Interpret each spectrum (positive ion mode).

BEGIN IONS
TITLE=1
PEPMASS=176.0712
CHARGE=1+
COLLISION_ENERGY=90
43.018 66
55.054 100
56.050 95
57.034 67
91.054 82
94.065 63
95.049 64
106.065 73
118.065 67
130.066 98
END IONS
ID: Ion formula C10H10NO2+; adduct and structure open. (p = 1.00).
Peak formulas, by exact mass: 130.066 = C9H8N+ loss of CH2O2 | 118.065 = C8H8N+ loss of C2H2O2 | 106.065 = C7H8N+ loss of C3H2O2 | 95.049 = C6H7O+ loss of C4H3NO | 94.065 = C6H8N+ loss of C4H2O2 | 91.054 = C7H7+ loss of C3H3NO2 | 57.034 = C3H5O+ | 56.050 = C3H6N+ | 55.054 = C4H7+ | 43.018 = C2H3O+

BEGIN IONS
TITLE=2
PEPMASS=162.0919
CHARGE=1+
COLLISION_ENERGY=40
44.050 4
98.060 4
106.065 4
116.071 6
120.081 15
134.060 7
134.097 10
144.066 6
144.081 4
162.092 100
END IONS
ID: Ion formula C10H12NO+; adduct and structure open. (p = 1.00).
Peak formulas, by exact mass: 162.092 = C10H12NO+ precursor | 144.081 = C10H10N+ loss of H2O | 134.097 = C9H12N+ loss of CO | 134.060 = C8H8NO+ loss of C2H4 | 120.081 = C8H10N+ loss of C2H2O | 106.065 = C7H8N+ loss of C3H4O | 98.060 = C5H8NO+ loss of C5H4 | 44.050 = C2H6N+

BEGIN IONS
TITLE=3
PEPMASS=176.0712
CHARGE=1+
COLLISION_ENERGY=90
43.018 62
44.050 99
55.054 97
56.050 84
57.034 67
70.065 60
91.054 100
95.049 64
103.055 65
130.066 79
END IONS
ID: Ion formula C10H10NO2+; adduct and structure open. (p = 1.00).
Peak formulas, by exact mass: 130.066 = C9H8N+ loss of CH2O2 | 103.055 = C8H7+ loss of C2H3NO2 | 95.049 = C6H7O+ loss of C4H3NO | 91.054 = C7H7+ loss of C3H3NO2 | 57.034 = C3H5O+ | 56.050 = C3H6N+ | 55.054 = C4H7+ | 44.050 = C2H6N+ | 43.018 = C2H3O+

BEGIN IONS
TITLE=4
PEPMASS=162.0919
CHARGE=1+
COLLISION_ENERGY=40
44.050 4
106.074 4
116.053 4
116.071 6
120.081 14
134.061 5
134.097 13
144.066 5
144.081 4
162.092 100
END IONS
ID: Ion formula C10H12NO+; adduct and structure open. (p = 1.00).
Peak formulas, by exact mass: 162.092 = C10H12NO+ precursor | 144.081 = C10H10N+ loss of H2O | 134.097 = C9H12N+ loss of CO | 134.061 = C8H8NO+ loss of C2H4 | 120.081 = C8H10N+ loss of C2H2O | 44.050 = C2H6N+

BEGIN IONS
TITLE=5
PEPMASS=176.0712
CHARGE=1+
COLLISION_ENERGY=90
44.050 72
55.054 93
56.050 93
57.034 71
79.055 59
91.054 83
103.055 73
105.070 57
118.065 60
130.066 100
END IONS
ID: Ion formula C10H10NO2+; adduct and structure open. (p = 1.00).
Peak formulas, by exact mass: 130.066 = C9H8N+ loss of CH2O2 | 118.065 = C8H8N+ loss of C2H2O2 | 105.070 = C8H9+ loss of C2HNO2 | 103.055 = C8H7+ loss of C2H3NO2 | 91.054 = C7H7+ loss of C3H3NO2 | 79.055 = C6H7+ loss of C4H3NO2 | 57.034 = C3H5O+ | 56.050 = C3H6N+ | 55.054 = C4H7+ | 44.050 = C2H6N+

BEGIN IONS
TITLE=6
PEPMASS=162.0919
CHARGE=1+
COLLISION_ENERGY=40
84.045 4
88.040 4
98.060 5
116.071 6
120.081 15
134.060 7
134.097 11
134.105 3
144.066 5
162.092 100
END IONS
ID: Ion formula C10H12NO+; adduct and structure open. (p = 1.00).
Peak formulas, by exact mass: 162.092 = C10H12NO+ precursor | 134.097 = C9H12N+ loss of CO | 134.060 = C8H8NO+ loss of C2H4 | 120.081 = C8H10N+ loss of C2H2O | 98.060 = C5H8NO+ loss of C5H4 | 84.045 = C4H6NO+ loss of C6H6

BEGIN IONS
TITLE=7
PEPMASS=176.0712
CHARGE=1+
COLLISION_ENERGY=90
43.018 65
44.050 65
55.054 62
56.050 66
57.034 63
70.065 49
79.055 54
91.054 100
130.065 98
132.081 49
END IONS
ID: Ion formula C10H10NO2+; adduct and structure open. (p = 1.00).
Peak formulas, by exact mass: 132.081 = C9H10N+ loss of CO2 | 130.065 = C9H8N+ loss of CH2O2 | 91.054 = C7H7+ loss of C3H3NO2 | 79.055 = C6H7+ loss of C4H3NO2 | 57.034 = C3H5O+ | 56.050 = C3H6N+ | 55.054 = C4H7+ | 44.050 = C2H6N+ | 43.018 = C2H3O+

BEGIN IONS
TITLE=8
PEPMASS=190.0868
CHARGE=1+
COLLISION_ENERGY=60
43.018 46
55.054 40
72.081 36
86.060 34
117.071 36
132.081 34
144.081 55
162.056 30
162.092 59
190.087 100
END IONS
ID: Ion formula C11H12NO2+; adduct and structure open. Likely class: Carboxylic acids and derivatives. (p = 1.00).
Possible structures (probability): N-acetylphenylalanine, CC(=O)NC(Cc1ccccc1)C(=O)O as [M+H-H2O]+, p=0.13 | Phenylpropionylglycine, O=C(O)CNC(=O)CCc1ccccc1 as [M+H-H2O]+, p=0.05 | C=CC1=CC2OC(=O)N3CCC=C1C23 as [M+H]+, p=0.04 | something else, p=0.78
Peak formulas, by exact mass: 190.087 = C11H12NO2+ precursor | 162.092 = C10H12NO+ loss of CO | 162.056 = C9H8NO2+ loss of C2H4 | 144.081 = C10H10N+ loss of CH2O2 | 132.081 = C9H10N+ loss of C2H2O2 | 117.071 = C9H9+ loss of C2H3NO2 | 86.060 = C4H8NO+ | 55.054 = C4H7+ | 43.018 = C2H3O+

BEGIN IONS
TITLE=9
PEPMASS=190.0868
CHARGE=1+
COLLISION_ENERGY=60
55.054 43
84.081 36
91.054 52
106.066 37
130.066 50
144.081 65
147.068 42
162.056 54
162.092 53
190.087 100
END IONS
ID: Ion formula C11H12NO2+; adduct and structure open. (p = 1.00).
Possible structures for C11H11NO2 [M+H]+ (probability): Indole-3-propionic acid, O=C(O)CCc1c[nH]c2ccccc12, p=0.12 | something else, p=0.88
Peak formulas, by exact mass: 190.087 = C11H12NO2+ precursor | 162.092 = C10H12NO+ loss of CO | 162.056 = C9H8NO2+ loss of C2H4 | 147.068 = C9H9NO+• | 144.081 = C10H10N+ loss of CH2O2 | 130.066 = C9H8N+ loss of C2H4O2 | 106.066 = C7H8N+ loss of C4H4O2 | 91.054 = C7H7+ loss of C4H5NO2 | 55.054 = C4H7+

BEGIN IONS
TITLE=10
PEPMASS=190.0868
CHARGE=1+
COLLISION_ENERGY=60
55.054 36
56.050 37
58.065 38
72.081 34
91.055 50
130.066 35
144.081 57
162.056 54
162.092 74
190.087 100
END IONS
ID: Ion formula C11H12NO2+; adduct and structure open. (p = 1.00).
Peak formulas, by exact mass: 190.087 = C11H12NO2+ precursor | 162.092 = C10H12NO+ loss of CO | 162.056 = C9H8NO2+ loss of C2H4 | 144.081 = C10H10N+ loss of CH2O2 | 130.066 = C9H8N+ loss of C2H4O2 | 91.055 = C7H7+ loss of C4H5NO2 | 58.065 = C3H8N+ | 56.050 = C3H6N+ | 55.054 = C4H7+

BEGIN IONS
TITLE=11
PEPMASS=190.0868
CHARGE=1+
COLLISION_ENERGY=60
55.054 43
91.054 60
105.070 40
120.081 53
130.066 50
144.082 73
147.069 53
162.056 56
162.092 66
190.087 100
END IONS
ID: Ion formula C11H12NO2+; adduct and structure open. (p = 0.98).
Peak formulas, by exact mass: 190.087 = C11H12NO2+ precursor | 162.092 = C10H12NO+ loss of CO | 162.056 = C9H8NO2+ loss of C2H4 | 147.069 = C9H9NO+• | 144.082 = C10H10N+ loss of CH2O2 | 130.066 = C9H8N+ loss of C2H4O2 | 120.081 = C8H10N+ loss of C3H2O2 | 105.070 = C8H9+ loss of C3H3NO2 | 91.054 = C7H7+ loss of C4H5NO2 | 55.054 = C4H7+

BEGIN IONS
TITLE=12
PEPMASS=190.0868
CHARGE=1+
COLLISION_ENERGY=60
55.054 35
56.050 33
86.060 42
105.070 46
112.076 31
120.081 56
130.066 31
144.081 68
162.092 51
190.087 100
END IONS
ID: Ion formula C11H12NO2+; adduct and structure open. (p = 1.00).
Possible structures for C11H13NO3 [M+H-H2O]+ (probability): N-acetylphenylalanine, CC(=O)NC(Cc1ccccc1)C(=O)O, p=0.13 | something else, p=0.87
Peak formulas, by exact mass: 190.087 = C11H12NO2+ precursor | 162.092 = C10H12NO+ loss of CO | 144.081 = C10H10N+ loss of CH2O2 | 130.066 = C9H8N+ loss of C2H4O2 | 120.081 = C8H10N+ loss of C3H2O2 | 105.070 = C8H9+ loss of C3H3NO2 | 86.060 = C4H8NO+ | 56.050 = C3H6N+ | 55.054 = C4H7+

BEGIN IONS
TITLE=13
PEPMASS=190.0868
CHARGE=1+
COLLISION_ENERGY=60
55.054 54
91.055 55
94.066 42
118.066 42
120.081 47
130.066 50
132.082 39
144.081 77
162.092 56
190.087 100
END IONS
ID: Ion formula C11H12NO2+; adduct and structure open. (p = 1.00).
Peak formulas, by exact mass: 190.087 = C11H12NO2+ precursor | 162.092 = C10H12NO+ loss of CO | 144.081 = C10H10N+ loss of CH2O2 | 132.082 = C9H10N+ loss of C2H2O2 | 130.066 = C9H8N+ loss of C2H4O2 | 120.081 = C8H10N+ loss of C3H2O2 | 118.066 = C8H8N+ loss of C3H4O2 | 94.066 = C6H8N+ loss of C5H4O2 | 91.055 = C7H7+ loss of C4H5NO2 | 55.054 = C4H7+

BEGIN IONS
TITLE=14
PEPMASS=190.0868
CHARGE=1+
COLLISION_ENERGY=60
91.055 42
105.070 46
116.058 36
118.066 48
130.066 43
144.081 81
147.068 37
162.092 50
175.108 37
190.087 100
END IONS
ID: Ion formula C11H12NO2+; adduct and structure open. (p = 0.95).
Peak formulas, by exact mass: 190.087 = C11H12NO2+ precursor | 162.092 = C10H12NO+ loss of CO | 147.068 = C9H9NO+• | 144.081 = C10H10N+ loss of CH2O2 | 130.066 = C9H8N+ loss of C2H4O2 | 118.066 = C8H8N+ loss of C3H4O2 | 105.070 = C8H9+ loss of C3H3NO2 | 91.055 = C7H7+ loss of C4H5NO2

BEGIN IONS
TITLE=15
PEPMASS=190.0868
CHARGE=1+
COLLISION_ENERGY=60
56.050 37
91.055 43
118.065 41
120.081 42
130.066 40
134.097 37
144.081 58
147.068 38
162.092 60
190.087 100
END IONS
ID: Ion formula C11H12NO2+; adduct and structure open. (p = 0.98).
Peak formulas, by exact mass: 190.087 = C11H12NO2+ precursor | 162.092 = C10H12NO+ loss of CO | 147.068 = C9H9NO+• | 144.081 = C10H10N+ loss of CH2O2 | 134.097 = C9H12N+ loss of C2O2 | 130.066 = C9H8N+ loss of C2H4O2 | 120.081 = C8H10N+ loss of C3H2O2 | 118.065 = C8H8N+ loss of C3H4O2 | 91.055 = C7H7+ loss of C4H5NO2 | 56.050 = C3H6N+

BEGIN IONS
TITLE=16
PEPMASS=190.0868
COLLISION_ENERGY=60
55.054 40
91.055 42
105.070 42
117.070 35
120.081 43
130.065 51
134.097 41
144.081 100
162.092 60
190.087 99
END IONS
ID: No confident match or formula.

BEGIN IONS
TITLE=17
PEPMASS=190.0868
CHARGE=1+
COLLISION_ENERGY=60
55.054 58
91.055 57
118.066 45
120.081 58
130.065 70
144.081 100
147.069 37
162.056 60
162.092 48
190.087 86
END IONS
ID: Ion formula C11H12NO2+; adduct and structure open. (p = 1.00).
Peak formulas, by exact mass: 190.087 = C11H12NO2+ precursor | 162.092 = C10H12NO+ loss of CO | 162.056 = C9H8NO2+ loss of C2H4 | 147.069 = C9H9NO+• | 144.081 = C10H10N+ loss of CH2O2 | 130.065 = C9H8N+ loss of C2H4O2 | 120.081 = C8H10N+ loss of C3H2O2 | 118.066 = C8H8N+ loss of C3H4O2 | 91.055 = C7H7+ loss of C4H5NO2 | 55.054 = C4H7+

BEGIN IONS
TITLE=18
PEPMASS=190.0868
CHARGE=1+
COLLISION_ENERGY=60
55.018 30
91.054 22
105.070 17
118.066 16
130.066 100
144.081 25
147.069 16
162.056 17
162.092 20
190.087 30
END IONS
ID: Ion formula C11H12NO2+; adduct and structure open. Likely class: Indoles and derivatives. (p = 1.00).
Peak formulas, by exact mass: 190.087 = C11H12NO2+ precursor | 162.092 = C10H12NO+ loss of CO | 162.056 = C9H8NO2+ loss of C2H4 | 147.069 = C9H9NO+• | 144.081 = C10H10N+ loss of CH2O2 | 130.066 = C9H8N+ loss of C2H4O2 | 118.066 = C8H8N+ loss of C3H4O2 | 105.070 = C8H9+ loss of C3H3NO2 | 91.054 = C7H7+ loss of C4H5NO2 | 55.018 = C3H3O+

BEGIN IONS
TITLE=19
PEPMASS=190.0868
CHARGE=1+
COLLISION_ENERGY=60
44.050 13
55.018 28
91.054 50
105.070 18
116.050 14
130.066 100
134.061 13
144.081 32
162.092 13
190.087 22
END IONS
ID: Ion formula C11H12NO2+; adduct and structure open. (p = 1.00).
Peak formulas, by exact mass: 190.087 = C11H12NO2+ precursor | 162.092 = C10H12NO+ loss of CO | 144.081 = C10H10N+ loss of CH2O2 | 134.061 = C8H8NO+ loss of C3H4O | 130.066 = C9H8N+ loss of C2H4O2 | 116.050 = C8H6N+ loss of C3H6O2 | 105.070 = C8H9+ loss of C3H3NO2 | 91.054 = C7H7+ loss of C4H5NO2 | 55.018 = C3H3O+ | 44.050 = C2H6N+

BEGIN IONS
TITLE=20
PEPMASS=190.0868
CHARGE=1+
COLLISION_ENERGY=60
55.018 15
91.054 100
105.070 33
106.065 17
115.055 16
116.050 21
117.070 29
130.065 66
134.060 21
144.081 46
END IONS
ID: Ion formula C11H12NO2+; adduct and structure open. (p = 1.00).
Peak formulas, by exact mass: 144.081 = C10H10N+ loss of CH2O2 | 134.060 = C8H8NO+ loss of C3H4O | 130.065 = C9H8N+ loss of C2H4O2 | 117.070 = C9H9+ loss of C2H3NO2 | 116.050 = C8H6N+ loss of C3H6O2 | 115.055 = C9H7+ loss of C2H5NO2 | 106.065 = C7H8N+ loss of C4H4O2 | 105.070 = C8H9+ loss of C3H3NO2 | 91.054 = C7H7+ loss of C4H5NO2 | 55.018 = C3H3O+

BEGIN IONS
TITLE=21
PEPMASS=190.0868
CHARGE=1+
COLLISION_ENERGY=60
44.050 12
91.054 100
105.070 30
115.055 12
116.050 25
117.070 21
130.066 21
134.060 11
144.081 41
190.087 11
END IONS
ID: Ion formula C11H12NO2+; adduct and structure open. (p = 1.00).
Peak formulas, by exact mass: 190.087 = C11H12NO2+ precursor | 144.081 = C10H10N+ loss of CH2O2 | 134.060 = C8H8NO+ loss of C3H4O | 130.066 = C9H8N+ loss of C2H4O2 | 117.070 = C9H9+ loss of C2H3NO2 | 116.050 = C8H6N+ loss of C3H6O2 | 115.055 = C9H7+ loss of C2H5NO2 | 105.070 = C8H9+ loss of C3H3NO2 | 91.054 = C7H7+ loss of C4H5NO2 | 44.050 = C2H6N+

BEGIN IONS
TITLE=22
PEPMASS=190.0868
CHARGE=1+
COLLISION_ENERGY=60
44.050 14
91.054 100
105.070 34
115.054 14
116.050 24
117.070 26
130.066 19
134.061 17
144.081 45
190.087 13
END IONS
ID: Ion formula C11H12NO2+; adduct and structure open. (p = 1.00).
Peak formulas, by exact mass: 190.087 = C11H12NO2+ precursor | 144.081 = C10H10N+ loss of CH2O2 | 134.061 = C8H8NO+ loss of C3H4O | 130.066 = C9H8N+ loss of C2H4O2 | 117.070 = C9H9+ loss of C2H3NO2 | 116.050 = C8H6N+ loss of C3H6O2 | 115.054 = C9H7+ loss of C2H5NO2 | 105.070 = C8H9+ loss of C3H3NO2 | 91.054 = C7H7+ loss of C4H5NO2 | 44.050 = C2H6N+

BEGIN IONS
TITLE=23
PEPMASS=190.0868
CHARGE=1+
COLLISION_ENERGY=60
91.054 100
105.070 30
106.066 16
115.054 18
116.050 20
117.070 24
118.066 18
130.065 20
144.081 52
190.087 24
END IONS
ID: Ion formula C11H12NO2+; adduct and structure open. (p = 1.00).
Peak formulas, by exact mass: 190.087 = C11H12NO2+ precursor | 144.081 = C10H10N+ loss of CH2O2 | 130.065 = C9H8N+ loss of C2H4O2 | 118.066 = C8H8N+ loss of C3H4O2 | 117.070 = C9H9+ loss of C2H3NO2 | 116.050 = C8H6N+ loss of C3H6O2 | 115.054 = C9H7+ loss of C2H5NO2 | 106.066 = C7H8N+ loss of C4H4O2 | 105.070 = C8H9+ loss of C3H3NO2 | 91.054 = C7H7+ loss of C4H5NO2

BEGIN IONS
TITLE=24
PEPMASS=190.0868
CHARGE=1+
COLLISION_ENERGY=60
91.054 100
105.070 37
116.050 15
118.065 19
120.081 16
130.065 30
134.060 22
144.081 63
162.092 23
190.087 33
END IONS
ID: Ion formula C11H12NO2+; adduct and structure open. (p = 1.00).
Peak formulas, by exact mass: 190.087 = C11H12NO2+ precursor | 162.092 = C10H12NO+ loss of CO | 144.081 = C10H10N+ loss of CH2O2 | 134.060 = C8H8NO+ loss of C3H4O | 130.065 = C9H8N+ loss of C2H4O2 | 120.081 = C8H10N+ loss of C3H2O2 | 118.065 = C8H8N+ loss of C3H4O2 | 116.050 = C8H6N+ loss of C3H6O2 | 105.070 = C8H9+ loss of C3H3NO2 | 91.054 = C7H7+ loss of C4H5NO2

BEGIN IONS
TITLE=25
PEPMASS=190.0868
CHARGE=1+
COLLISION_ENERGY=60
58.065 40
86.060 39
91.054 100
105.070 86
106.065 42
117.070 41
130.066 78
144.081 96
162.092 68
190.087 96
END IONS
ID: Ion formula C11H12NO2+; adduct and structure open. (p = 1.00).
Peak formulas, by exact mass: 190.087 = C11H12NO2+ precursor | 162.092 = C10H12NO+ loss of CO | 144.081 = C10H10N+ loss of CH2O2 | 130.066 = C9H8N+ loss of C2H4O2 | 117.070 = C9H9+ loss of C2H3NO2 | 106.065 = C7H8N+ loss of C4H4O2 | 105.070 = C8H9+ loss of C3H3NO2 | 91.054 = C7H7+ loss of C4H5NO2 | 86.060 = C4H8NO+ | 58.065 = C3H8N+

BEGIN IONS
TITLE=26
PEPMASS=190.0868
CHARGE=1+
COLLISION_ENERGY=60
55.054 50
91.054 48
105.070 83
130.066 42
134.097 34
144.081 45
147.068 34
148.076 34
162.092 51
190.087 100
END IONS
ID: Ion formula C11H12NO2+; adduct and structure open. (p = 0.98).
Peak formulas, by exact mass: 190.087 = C11H12NO2+ precursor | 162.092 = C10H12NO+ loss of CO | 148.076 = C9H10NO+ loss of C2H2O | 147.068 = C9H9NO+• | 144.081 = C10H10N+ loss of CH2O2 | 134.097 = C9H12N+ loss of C2O2 | 130.066 = C9H8N+ loss of C2H4O2 | 105.070 = C8H9+ loss of C3H3NO2 | 91.054 = C7H7+ loss of C4H5NO2 | 55.054 = C4H7+

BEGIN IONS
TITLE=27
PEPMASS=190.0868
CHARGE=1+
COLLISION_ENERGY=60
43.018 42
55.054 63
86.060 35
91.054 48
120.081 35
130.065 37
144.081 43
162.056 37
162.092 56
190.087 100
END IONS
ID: Ion formula C11H12NO2+; adduct and structure open. (p = 0.96).
Peak formulas, by exact mass: 190.087 = C11H12NO2+ precursor | 162.092 = C10H12NO+ loss of CO | 162.056 = C9H8NO2+ loss of C2H4 | 144.081 = C10H10N+ loss of CH2O2 | 130.065 = C9H8N+ loss of C2H4O2 | 120.081 = C8H10N+ loss of C3H2O2 | 91.054 = C7H7+ loss of C4H5NO2 | 86.060 = C4H8NO+ | 55.054 = C4H7+ | 43.018 = C2H3O+

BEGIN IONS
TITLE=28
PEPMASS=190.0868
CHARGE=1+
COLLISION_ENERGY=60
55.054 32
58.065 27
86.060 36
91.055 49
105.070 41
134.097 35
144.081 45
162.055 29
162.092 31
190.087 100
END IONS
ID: Ion formula C11H12NO2+; adduct and structure open. (p = 0.96).
Peak formulas, by exact mass: 190.087 = C11H12NO2+ precursor | 162.092 = C10H12NO+ loss of CO | 162.055 = C9H8NO2+ loss of C2H4 | 144.081 = C10H10N+ loss of CH2O2 | 134.097 = C9H12N+ loss of C2O2 | 105.070 = C8H9+ loss of C3H3NO2 | 91.055 = C7H7+ loss of C4H5NO2 | 86.060 = C4H8NO+ | 58.065 = C3H8N+ | 55.054 = C4H7+

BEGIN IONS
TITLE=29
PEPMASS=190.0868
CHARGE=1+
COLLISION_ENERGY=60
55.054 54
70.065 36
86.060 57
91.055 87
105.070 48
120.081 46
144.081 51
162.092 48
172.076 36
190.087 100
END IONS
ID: Ion formula C11H12NO2+; adduct and structure open. (p = 0.92).
Peak formulas, by exact mass: 190.087 = C11H12NO2+ precursor | 172.076 = C11H10NO+ loss of H2O | 162.092 = C10H12NO+ loss of CO | 144.081 = C10H10N+ loss of CH2O2 | 120.081 = C8H10N+ loss of C3H2O2 | 105.070 = C8H9+ loss of C3H3NO2 | 91.055 = C7H7+ loss of C4H5NO2 | 86.060 = C4H8NO+ | 70.065 = C4H8N+ | 55.054 = C4H7+

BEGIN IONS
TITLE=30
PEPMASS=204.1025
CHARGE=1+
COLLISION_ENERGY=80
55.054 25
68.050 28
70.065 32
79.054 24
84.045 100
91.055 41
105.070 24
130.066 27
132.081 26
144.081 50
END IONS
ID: Ion formula C12H14NO2+; adduct and structure open. (p = 0.98).
Peak formulas, by exact mass: 144.081 = C10H10N+ loss of C2H4O2 | 132.081 = C9H10N+ loss of C3H4O2 | 130.066 = C9H8N+ loss of C3H6O2 | 105.070 = C8H9+ loss of C4H5NO2 | 91.055 = C7H7+ | 84.045 = C4H6NO+ | 79.054 = C6H7+ | 70.065 = C4H8N+ | 68.050 = C4H6N+ | 55.054 = C4H7+

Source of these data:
Instrument: Thermo Orbitrap Exploris 480
Material: feces
Clinical group: healthy control
Extract: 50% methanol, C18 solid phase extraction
Sample: sample source: Fecal sample; condition: Control; chromatography: Reversed phase; CORTECS UPLC T3 (50 x 2.1mm, 1.6um)
Dataset: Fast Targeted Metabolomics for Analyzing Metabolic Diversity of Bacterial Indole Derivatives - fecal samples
